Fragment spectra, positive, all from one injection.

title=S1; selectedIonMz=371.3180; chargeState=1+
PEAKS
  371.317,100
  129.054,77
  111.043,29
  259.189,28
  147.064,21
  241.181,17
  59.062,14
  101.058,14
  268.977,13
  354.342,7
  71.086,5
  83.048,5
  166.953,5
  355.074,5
Ion C22H43O4+, likely [M+H]+ of C22H42O4; structure open. Estimated probability 0.97. Retention time: 4.0 min.
Ranked candidates for C22H42O4 [M+H]+: Di(2-ethylhexyl) adipate, CCCCC(CC)COC(=O)CCCCC(=O)OCC(CC)CCCC: 30%; Dioctyl adipate, CCCCCCCCOC(=O)CCCCC(=O)OCCCCCCCC: 12%; bis(6-methylheptyl) hexanedioate, CC(C)CCCCCOC(=O)CCCCC(=O)OCCCCCC(C)C: 4%; other: 54%
Assigned peaks: 371.317 precursor; 259.189 C14H27O4+; 241.181 C14H25O3+; 147.064 C6H11O4+; 129.054 C6H9O3+; 111.043 C6H7O2+; 101.058 C5H9O2+; 83.048 C5H7O+; 71.086 C5H11+

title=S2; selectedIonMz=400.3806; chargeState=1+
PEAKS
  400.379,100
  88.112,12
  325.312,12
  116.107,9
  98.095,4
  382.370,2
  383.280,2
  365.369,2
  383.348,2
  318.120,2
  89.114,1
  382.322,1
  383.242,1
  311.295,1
Ion C24H50NO3+, likely [M+H]+ of C24H49NO3; structure open. Class: Fatty Acyls. Estimated probability 0.91. Retention time: 4.4 min.
Ranked candidates for C24H49NO3 [M+H]+: N,N-bis(3-hydroxypropyl)octadecanamide, CCCCCCCCCCCCCCCCCC(=O)N(CCCO)CCCO: 10%; N,N-bis(2-hydroxypropyl)octadecanamide, CCCCCCCCCCCCCCCCCC(=O)N(CC(C)O)CC(C)O: 4%; other: 86%
Assigned peaks: 400.379 precursor; 383.348 C24H47O3+; 382.370 C24H48NO2+; 311.295 C20H39O2+; 116.107 C6H14NO+; 98.095 C6H12N+; 88.112 C5H14N+

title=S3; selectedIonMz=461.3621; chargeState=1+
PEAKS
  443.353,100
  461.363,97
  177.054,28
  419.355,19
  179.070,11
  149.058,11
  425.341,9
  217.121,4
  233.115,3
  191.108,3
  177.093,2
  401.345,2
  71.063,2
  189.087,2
Ion formula C29H49O4+; adduct and structure open. Estimated probability 0.99. Retention time: 4.4 min.
Ranked candidates for C29H48O4 [M+H]+: Cc1c(C)c2c(c(C(=O)O)c1O)CCC(C)(CCCC(C)CCCC(C)CCCC(C)C)O2: 27%; Cc1c(O)c(C)c(C(=O)O)c2c1CCC(C)(CCCC(C)CCCC(C)CCCC(C)C)O2: 23%; Cc1c(O)c(C(=O)O)c(C)c2c1CCC(C)(CCCC(C)CCCC(C)CCCC(C)C)O2 (in silico): 5%; CCCCCCCCCCCCCCCCC1(C)CCc2c(c(C)c(C)c(O)c2C(=O)O)O1: 4%; other: 41%
Assigned peaks: 461.363 precursor; 443.353 C29H47O3+; 425.341 C29H45O2+; 217.121 C14H17O2+; 179.070 C10H11O3+; 177.054 C10H9O3+; 149.058 C9H9O2+

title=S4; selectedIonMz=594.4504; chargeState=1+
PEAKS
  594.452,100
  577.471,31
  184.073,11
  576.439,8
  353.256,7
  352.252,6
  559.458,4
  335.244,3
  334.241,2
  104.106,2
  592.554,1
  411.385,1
lysophosphatidylcholine; LPC 23:0; C31H64NO7P; [M+H]+. Retention time: 4.7 min.
Assigned peaks: 594.452 precursor; 576.439 C31H63NO6P+; 184.073 C5H15NO4P+; 104.106 C5H14NO+

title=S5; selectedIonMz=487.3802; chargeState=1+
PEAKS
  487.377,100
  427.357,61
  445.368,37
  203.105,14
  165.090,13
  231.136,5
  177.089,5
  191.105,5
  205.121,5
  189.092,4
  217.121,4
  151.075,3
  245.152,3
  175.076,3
Ion formula C31H51O4+; adduct and structure open. Estimated probability 1.00. Retention time: 4.9 min.
Assigned peaks: 487.377 precursor; 445.368 C29H49O3+; 427.357 C29H47O2+; 245.152 C16H21O2+; 231.136 C15H19O2+; 217.121 C14H17O2+; 205.121 C13H17O2+; 203.105 C13H15O2+; 191.105 C12H15O2+; 189.092 C12H13O2+; 177.089 C11H13O2+; 175.076 C11H11O2+; 165.090 C10H13O2+; 151.075 C9H11O2+

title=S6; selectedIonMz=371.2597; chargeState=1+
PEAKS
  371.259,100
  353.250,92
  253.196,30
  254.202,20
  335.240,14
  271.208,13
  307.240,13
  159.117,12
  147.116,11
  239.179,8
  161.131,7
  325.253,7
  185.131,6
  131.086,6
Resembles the [M+H-2H2O]+ spectrum of a known compound (CC(CCC(=O)O)C1C(O)CC2C3C(O)CC4CC(O)CCC4(C)C3CCC21C, m/z 373.2737); the precursor differs by -H2. 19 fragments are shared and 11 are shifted. Ion formula C24H35O3+. The formula is firmer than the structure. Retention time: 4.9 min.
Assigned peaks: 371.259 precursor; 353.250 C24H33O2+; 253.196 C19H25+; 239.179 C18H23+; 185.131 C14H17+; 161.131 C12H17+; 159.117 C12H15+; 147.116 C11H15+; 131.086 C10H11+

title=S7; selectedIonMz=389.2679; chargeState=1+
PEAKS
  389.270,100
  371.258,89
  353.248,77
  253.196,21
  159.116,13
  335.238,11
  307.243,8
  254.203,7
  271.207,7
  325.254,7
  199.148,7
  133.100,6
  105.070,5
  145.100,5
Ion formula C24H37O4+; adduct and structure open. Class: Steroids and steroid derivatives. Estimated probability 1.00. Retention time: 4.9 min.
Assigned peaks: 389.270 precursor; 371.258 C24H35O3+; 353.248 C24H33O2+; 335.238 C24H31O+; 325.254 C23H33O+; 307.243 C23H31+; 271.207 C19H27O+; 253.196 C19H25+; 199.148 C15H19+; 159.116 C12H15+; 145.100 C11H13+; 133.100 C10H13+; 105.070 C8H9+

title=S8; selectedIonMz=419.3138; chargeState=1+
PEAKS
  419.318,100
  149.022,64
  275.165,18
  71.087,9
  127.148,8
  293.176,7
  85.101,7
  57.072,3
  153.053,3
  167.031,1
Ion formula C26H43O4+; adduct and structure open. Class: Benzene and substituted derivatives. Estimated probability 0.99. Retention time: 5.0 min.
Assigned peaks: 419.318 precursor; 293.176 C17H25O4+; 275.165 C17H23O3+; 153.053 C8H9O3+; 149.022 C8H5O3+; 127.148 C9H19+; 85.101 C6H13+

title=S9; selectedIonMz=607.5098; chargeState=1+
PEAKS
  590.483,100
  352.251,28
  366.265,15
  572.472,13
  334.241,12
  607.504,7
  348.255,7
Ion C33H71N2O5S+, likely [M+NH4]+ of C33H67NO5S; structure open. Class: Fatty Acyls. Estimated probability 0.96. Retention time: 5.2 min.
Ranked candidates for C33H67NO5S [M+NH4]+: 3-hydroxy-2-(pentadecanoylamino)octadecane-1-sulfonic acid, CCCCCCCCCCCCCCCC(O)C(CS(=O)(=O)O)NC(=O)CCCCCCCCCCCCCC: 30%; 2-(hexadecanoylamino)-3-hydroxyheptadecane-1-sulfonic acid, CCCCCCCCCCCCCCCC(=O)NC(CS(=O)(=O)O)C(O)CCCCCCCCCCCCCC: 22%; CC(C)CCCCCCCCCCCCC(O)C(CS(=O)(=O)O)NC(=O)CCCCCCCCCCCC(C)C: 6%; other: 42%
Assigned peaks: 607.504 precursor; 590.483 C33H68NO5S+; 572.472 C33H66NO4S+; 366.265 C18H40NO4S+; 352.251 C17H38NO4S+; 348.255 C18H38NO3S+; 334.241 C17H36NO3S+

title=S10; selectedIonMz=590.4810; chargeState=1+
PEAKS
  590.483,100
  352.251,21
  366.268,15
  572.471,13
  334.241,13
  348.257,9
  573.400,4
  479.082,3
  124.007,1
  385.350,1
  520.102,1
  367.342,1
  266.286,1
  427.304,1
Ion C33H68NO5S+, likely [M+H]+ of C33H67NO5S; structure open. Class: Fatty Acyls. Estimated probability 0.97. Retention time: 5.2 min.
Ranked candidates for C33H67NO5S [M+H]+: 2-(hexadecanoylamino)-3-hydroxyheptadecane-1-sulfonic acid, CCCCCCCCCCCCCCCC(=O)NC(CS(=O)(=O)O)C(O)CCCCCCCCCCCCCC: 46%; CC(C)CCCCCCCCCCCCC(=O)NC(CS(=O)(=O)O)C(O)CCCCCCCCCCCC(C)C (in silico): 4%; other: 50%
Assigned peaks: 590.483 precursor; 572.471 C33H66NO4S+; 385.350 C24H49OS+; 366.268 C18H40NO4S+; 352.251 C17H38NO4S+; 348.257 C18H38NO3S+; 334.241 C17H36NO3S+; 266.286 C18H36N+; 124.007 C2H6NO3S+

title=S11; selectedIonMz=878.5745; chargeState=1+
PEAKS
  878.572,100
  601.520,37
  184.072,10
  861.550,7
Ion formula C45H85NO13P+; adduct and structure open. Estimated probability 0.95. Retention time: 5.6 min.
Assigned peaks: 878.572 precursor; 861.550 C45H82O13P+; 601.520 C39H69O4+; 184.072 C5H15NO4P+

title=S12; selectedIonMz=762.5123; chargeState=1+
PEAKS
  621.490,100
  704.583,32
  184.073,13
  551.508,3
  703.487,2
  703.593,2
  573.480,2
Ion formula C43H73NO8P+; adduct and structure open. Class: Glycerophospholipids. Estimated probability 0.98. Retention time: 5.8 min.
Assigned peaks: 621.490 C41H65O4+; 184.073 C5H15NO4P+

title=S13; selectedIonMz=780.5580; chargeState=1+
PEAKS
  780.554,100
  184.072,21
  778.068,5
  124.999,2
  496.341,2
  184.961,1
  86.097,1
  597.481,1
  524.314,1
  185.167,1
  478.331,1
[M+H]+ of PC 36:5, C44H78NO8P (rule-based lipid annotation). Only the total of carbons and double bonds is known. Retention time: 5.8 min.
Assigned peaks: 780.554 precursor; 496.341 C24H51NO7P+; 184.072 C5H15NO4P+; 124.999 C2H6O4P+; 86.097 C5H12N+

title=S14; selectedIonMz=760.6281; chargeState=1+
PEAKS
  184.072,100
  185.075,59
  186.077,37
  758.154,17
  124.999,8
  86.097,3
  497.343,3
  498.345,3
Level 3: PC O-35:1 | C43H86NO7P | [M+H]+. Retention time: 6.3 min.
Assigned peaks: 186.077 C8H12NO4+; 184.072 C5H15NO4P+; 124.999 C2H6O4P+

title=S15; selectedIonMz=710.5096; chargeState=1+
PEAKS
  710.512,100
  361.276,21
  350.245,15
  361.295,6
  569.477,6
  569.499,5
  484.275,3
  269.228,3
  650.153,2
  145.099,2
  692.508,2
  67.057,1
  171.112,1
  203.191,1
Ion formula C40H73NO7P+; adduct and structure open. Estimated probability 0.99. Retention time: 6.4 min.
Assigned peaks: 710.512 precursor; 269.228 C20H29+

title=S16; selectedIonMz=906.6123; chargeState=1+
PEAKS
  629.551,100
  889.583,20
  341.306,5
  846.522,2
phosphatidylinositol; PI 38:3; C47H85O13P; [M+NH4]+. Only the total of carbons and double bonds is known. Retention time: 6.5 min.
Assigned peaks: 889.583 C47H86O13P+; 629.551 C41H73O4+; 341.306 C21H41O3+

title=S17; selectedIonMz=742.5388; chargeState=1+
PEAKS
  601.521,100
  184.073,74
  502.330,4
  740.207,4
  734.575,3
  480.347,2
Ion formula C41H77NO8P+; adduct and structure open. Class: Glycerophospholipids. Estimated probability 0.98. Retention time: 6.6 min.
Assigned peaks: 601.521 C39H69O4+; 184.073 C5H15NO4P+

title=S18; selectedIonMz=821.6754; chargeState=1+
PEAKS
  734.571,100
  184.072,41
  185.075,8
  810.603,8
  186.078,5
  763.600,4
Ion formula C45H94N2O8P+; adduct and structure open. Class: Glycerophospholipids. Estimated probability 0.97. Retention time: 6.6 min.
Assigned peaks: 763.600 C41H84N2O8P+; 734.571 C40H81NO8P+; 184.072 C5H15NO4P+

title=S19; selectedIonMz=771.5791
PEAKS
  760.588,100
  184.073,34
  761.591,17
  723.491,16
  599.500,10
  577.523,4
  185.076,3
No annotation. Retention time: 6.7 min.

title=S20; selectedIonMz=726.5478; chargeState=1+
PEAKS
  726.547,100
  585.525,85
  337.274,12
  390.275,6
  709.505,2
Ion formula C41H77NO7P+; adduct and structure open. Estimated probability 0.99. Retention time: 6.8 min.
Assigned peaks: 726.547 precursor; 585.525 C39H69O3+; 337.274 C21H37O3+

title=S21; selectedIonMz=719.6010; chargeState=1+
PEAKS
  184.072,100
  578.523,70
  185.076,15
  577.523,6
Lipid SM 35:0;O2 (C40H83N2O6P, [M+H]+); chains and positions are not fixed. Estimated probability 1.00. Retention time: 6.9 min.
Assigned peaks: 578.523 C33H73NO4P+; 184.072 C5H15NO4P+

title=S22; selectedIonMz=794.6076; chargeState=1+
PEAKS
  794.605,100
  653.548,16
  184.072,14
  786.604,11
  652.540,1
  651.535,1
[M+H]+ of PC O-38:5, C46H84NO7P (rule-based lipid annotation). Only the total of carbons and double bonds is known. Retention time: 7.0 min.
Assigned peaks: 794.605 precursor; 652.540 C39H75NO4P+; 184.072 C5H15NO4P+

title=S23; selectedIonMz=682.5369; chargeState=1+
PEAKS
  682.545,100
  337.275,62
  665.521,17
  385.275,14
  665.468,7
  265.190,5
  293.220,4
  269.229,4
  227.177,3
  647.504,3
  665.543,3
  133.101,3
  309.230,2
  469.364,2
Ion formula C43H72NO5+; adduct and structure open. Class: Glycerolipids. Estimated probability 1.00. Retention time: 7.2 min.
Assigned peaks: 682.545 precursor; 647.504 C43H67O4+; 385.275 C25H37O3+; 227.177 C17H23+; 133.101 C10H13+

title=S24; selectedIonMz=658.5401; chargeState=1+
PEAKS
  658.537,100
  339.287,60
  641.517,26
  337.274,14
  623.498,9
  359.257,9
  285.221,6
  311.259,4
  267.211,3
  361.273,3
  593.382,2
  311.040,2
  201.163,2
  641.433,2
[M+NH4]+ of DG 18:1_20:5, C41H68O5 (rule-based lipid annotation). Retention time: 7.3 min.
Assigned peaks: 658.537 precursor; 641.517 C41H69O5+; 623.498 C41H67O4+; 361.273 C23H37O3+; 359.257 C23H35O3+; 339.287 C21H39O3+; 337.274 C21H37O3+; 311.259 C19H35O3+; 285.221 C20H29O+; 267.211 C20H27+

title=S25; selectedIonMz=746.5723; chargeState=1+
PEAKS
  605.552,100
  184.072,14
Ion formula C41H81NO8P+; adduct and structure open. Class: Glycerophospholipids. Estimated probability 0.96. Retention time: 7.5 min.
Assigned peaks: 605.552 C39H73O4+; 184.072 C5H15NO4P+

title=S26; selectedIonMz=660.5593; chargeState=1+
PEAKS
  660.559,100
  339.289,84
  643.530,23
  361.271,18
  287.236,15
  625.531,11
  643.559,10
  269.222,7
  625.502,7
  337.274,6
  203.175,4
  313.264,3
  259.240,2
Ion C41H74NO5+, likely [M+NH4]+ of C41H70O5; structure open. Class: Glycerolipids. Estimated probability 0.96. Retention time: 7.7 min.
Assigned peaks: 660.559 precursor; 643.530 C41H71O5+; 361.271 C23H37O3+; 339.289 C21H39O3+; 337.274 C21H37O3+; 287.236 C20H31O+

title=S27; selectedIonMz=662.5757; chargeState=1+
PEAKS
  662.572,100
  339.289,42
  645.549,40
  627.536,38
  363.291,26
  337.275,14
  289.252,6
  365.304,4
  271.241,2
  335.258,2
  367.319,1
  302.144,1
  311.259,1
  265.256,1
Ion formula C41H76NO5+; adduct and structure open. Class: Glycerolipids. Estimated probability 0.99. Retention time: 7.9 min.
Assigned peaks: 662.572 precursor; 645.549 C41H73O5+; 627.536 C41H71O4+; 365.304 C23H41O3+; 339.289 C21H39O3+; 337.275 C21H37O3+; 335.258 C21H35O3+; 289.252 C20H33O+; 271.241 C20H31+

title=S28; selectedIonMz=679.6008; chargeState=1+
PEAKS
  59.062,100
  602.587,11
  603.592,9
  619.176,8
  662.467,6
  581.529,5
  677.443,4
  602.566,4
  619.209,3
Ion formula C41H79N2O5+; adduct and structure open. This ion alone may not settle the call. Estimated probability 0.93. Retention time: 8.1 min.
Assigned peaks: 602.587 C40H76NO2+; 602.566 C36H76NO5+; 59.062 C2H7N2+

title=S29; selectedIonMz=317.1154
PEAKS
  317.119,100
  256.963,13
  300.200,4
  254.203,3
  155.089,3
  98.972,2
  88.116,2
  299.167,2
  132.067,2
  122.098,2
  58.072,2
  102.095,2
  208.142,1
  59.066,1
No annotation. Retention time: 8.2 min.

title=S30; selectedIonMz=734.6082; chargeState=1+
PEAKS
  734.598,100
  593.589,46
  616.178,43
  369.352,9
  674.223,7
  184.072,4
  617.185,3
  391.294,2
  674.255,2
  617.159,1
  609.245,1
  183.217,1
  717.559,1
Ion formula C41H85NO7P+; adduct and structure open. Class: Glycerophospholipids. Estimated probability 0.98. Retention time: 8.2 min.
Assigned peaks: 734.598 precursor; 593.589 C39H77O3+; 369.352 C27H45+; 184.072 C5H15NO4P+

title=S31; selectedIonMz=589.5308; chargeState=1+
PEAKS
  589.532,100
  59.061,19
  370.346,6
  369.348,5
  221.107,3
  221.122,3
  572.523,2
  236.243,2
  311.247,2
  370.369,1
Ion formula C37H69N2O3+; adduct and structure open. This ion alone may not settle the call. Estimated probability 0.93. Retention time: 8.3 min.
Assigned peaks: 589.532 precursor; 370.346 C26H44N+; 311.247 C21H31N2+; 59.061 C2H7N2+

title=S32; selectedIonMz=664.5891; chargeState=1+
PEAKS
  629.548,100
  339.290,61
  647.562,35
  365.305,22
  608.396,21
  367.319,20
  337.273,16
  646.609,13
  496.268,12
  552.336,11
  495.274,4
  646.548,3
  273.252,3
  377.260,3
Fragments are those of a diacylglycerol. Mass fits DG 38:3, C41H74O5, as [M+NH4]+. Only the total of carbons and double bonds is known. Retention time: 8.3 min.
Assigned peaks: 647.562 C41H75O5+; 629.548 C41H73O4+; 367.319 C23H43O3+; 365.305 C23H41O3+; 339.290 C21H39O3+; 337.273 C21H37O3+

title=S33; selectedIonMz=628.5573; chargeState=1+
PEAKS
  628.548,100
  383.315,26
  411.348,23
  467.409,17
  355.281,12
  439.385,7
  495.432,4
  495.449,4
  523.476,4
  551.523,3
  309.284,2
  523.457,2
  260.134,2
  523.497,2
Ion formula probably C37H74NO6+. Retention time: 8.4 min.
Assigned peaks: 628.548 precursor; 467.409 C29H55O4+; 411.348 C25H47O4+; 383.315 C23H43O4+; 355.281 C21H39O4+

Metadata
Sample origin: Mus musculus
This injection: time: 16 weeks of age; treatment: control diet; strain: C57BL/6; material: plasma
Study: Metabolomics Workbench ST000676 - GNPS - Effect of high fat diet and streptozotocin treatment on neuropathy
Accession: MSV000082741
